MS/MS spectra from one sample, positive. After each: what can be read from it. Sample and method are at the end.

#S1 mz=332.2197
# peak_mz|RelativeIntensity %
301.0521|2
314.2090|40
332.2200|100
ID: Ion formula C18H31NNaO3+; adduct and structure open. Another ion of the same compound would help confirm this.
Fragment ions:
  332.2200 precursor
  314.2090 C18H29NNaO2+ (loss of H2O)

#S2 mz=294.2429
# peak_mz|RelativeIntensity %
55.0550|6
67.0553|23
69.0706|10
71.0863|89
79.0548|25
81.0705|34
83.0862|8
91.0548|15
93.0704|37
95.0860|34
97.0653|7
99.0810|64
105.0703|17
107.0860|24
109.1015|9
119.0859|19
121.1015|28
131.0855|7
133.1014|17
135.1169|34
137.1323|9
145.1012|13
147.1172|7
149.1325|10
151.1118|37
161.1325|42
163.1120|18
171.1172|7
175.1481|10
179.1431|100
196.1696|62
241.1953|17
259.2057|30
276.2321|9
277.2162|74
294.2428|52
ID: Ion formula C18H32NO2+; adduct and structure open.
Fragment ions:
  294.2428 precursor
  277.2162 C18H29O2+ (loss of NH3)
  276.2321 C18H30NO+ (loss of H2O)
  259.2057 C18H27O+ (loss of H2O + NH3)
  241.1953 C18H25+ (loss of 2 H2O + NH3)
  196.1696 C12H22NO+ (loss of C6H10O)
  179.1431 C12H19O+ (loss of C6H13NO)
  175.1481 C13H19+ (loss of C5H13NO2)
  163.1120 C11H15O+ (loss of C7H17NO)
  161.1325 C12H17+ (loss of C6H15NO2)
  151.1118 C10H15O+ (loss of C8H17NO)
  149.1325 C11H17+ (loss of C7H15NO2)
  147.1172 C11H15+ (loss of C7H17NO2)
  145.1012 C11H13+ (loss of C7H19NO2)
  137.1323 C10H17+ (loss of C8H15NO2)
  135.1169 C10H15+ (loss of C8H17NO2)
  133.1014 C10H13+ (loss of C8H19NO2)
  131.0855 C10H11+ (loss of C8H21NO2)
  121.1015 C9H13+ (loss of C9H19NO2)
  119.0859 C9H11+ (loss of C9H21NO2)
  109.1015 C8H13+ (loss of C10H19NO2)
  107.0860 C8H11+ (loss of C10H21NO2)
  105.0703 C8H9+ (loss of C10H23NO2)
  99.0810 C6H11O+ (loss of C12H21NO)
  97.0653 C6H9O+ (loss of C12H23NO)
  95.0860 C7H11+ (loss of C11H21NO2)
  93.0704 C7H9+
  91.0548 C7H7+
  83.0862 C6H11+
  81.0705 C6H9+
  79.0548 C6H7+
  71.0863 C5H11+
  69.0706 C5H9+
  67.0553 C5H7+
  55.0550 C4H7+

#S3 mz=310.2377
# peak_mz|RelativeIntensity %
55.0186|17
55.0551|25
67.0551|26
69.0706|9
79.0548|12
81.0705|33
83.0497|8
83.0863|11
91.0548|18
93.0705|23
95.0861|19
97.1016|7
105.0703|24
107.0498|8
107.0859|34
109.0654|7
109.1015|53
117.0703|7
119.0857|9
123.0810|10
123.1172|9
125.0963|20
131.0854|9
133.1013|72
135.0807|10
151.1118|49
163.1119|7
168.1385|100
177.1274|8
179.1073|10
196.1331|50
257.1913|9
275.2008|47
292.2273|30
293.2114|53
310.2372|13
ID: Ion formula C18H32NO3+; adduct and structure open.
Fragment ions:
  310.2372 precursor
  293.2114 C18H29O3+ (loss of NH3)
  292.2273 C18H30NO2+ (loss of H2O)
  275.2008 C18H27O2+ (loss of H2O + NH3)
  257.1913 C18H25O+ (loss of 2 H2O + NH3)
  196.1331 C11H18NO2+ (loss of C7H14O)
  179.1073 C11H15O2+ (loss of C7H17NO)
  177.1274 C12H17O+ (loss of C6H15NO2)
  168.1385 C10H18NO+ (loss of C8H14O2)
  163.1119 C11H15O+ (loss of C7H17NO2)
  151.1118 C10H15O+ (loss of C8H17NO2)
  135.0807 C9H11O+ (loss of C9H21NO2)
  133.1013 C10H13+ (loss of C8H19NO3)
  131.0854 C10H11+ (loss of C8H21NO3)
  125.0963 C8H13O+ (loss of C10H19NO2)
  123.1172 C9H15+ (loss of C9H17NO3)
  123.0810 C8H11O+ (loss of C10H21NO2)
  119.0857 C9H11+ (loss of C9H21NO3)
  117.0703 C9H9+ (loss of C9H23NO3)
  109.1015 C8H13+
  109.0654 C7H9O+
  107.0859 C8H11+
  107.0498 C7H7O+
  105.0703 C8H9+
  97.1016 C7H13+
  95.0861 C7H11+
  93.0705 C7H9+
  91.0548 C7H7+
  83.0863 C6H11+
  83.0497 C5H7O+
  81.0705 C6H9+
  79.0548 C6H7+
  69.0706 C5H9+
  67.0551 C5H7+
  55.0551 C4H7+
  55.0186 C3H3O+
